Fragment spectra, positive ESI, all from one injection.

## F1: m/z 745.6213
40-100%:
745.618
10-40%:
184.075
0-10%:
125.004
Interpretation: Ion C42H86N2O6P+, likely [M+H]+ of C42H85N2O6P; structure open. tR 6.8 min.

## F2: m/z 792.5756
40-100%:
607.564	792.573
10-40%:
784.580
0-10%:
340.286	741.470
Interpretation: Fragments are those of a phosphatidylserine. Mass fits PS 36:0, C42H82NO10P, as [M+H]+. Sum composition; the individual chains are not resolved. tR 7.0 min.

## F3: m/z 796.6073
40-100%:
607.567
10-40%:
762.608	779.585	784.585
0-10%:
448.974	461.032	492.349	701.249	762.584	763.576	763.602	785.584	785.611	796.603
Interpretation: [M+NH4]+ of PG 36:0, C42H83O10P (rule-based lipid annotation). Only the total of carbons and double bonds is known. tR 7.0 min.

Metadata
Sample metadata: material: lipid standards; run type: standard; method: positive ion mode
Data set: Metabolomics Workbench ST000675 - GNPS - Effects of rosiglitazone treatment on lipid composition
Tags: Metabolomics Workbench, ST000675, MS analysis
Accession: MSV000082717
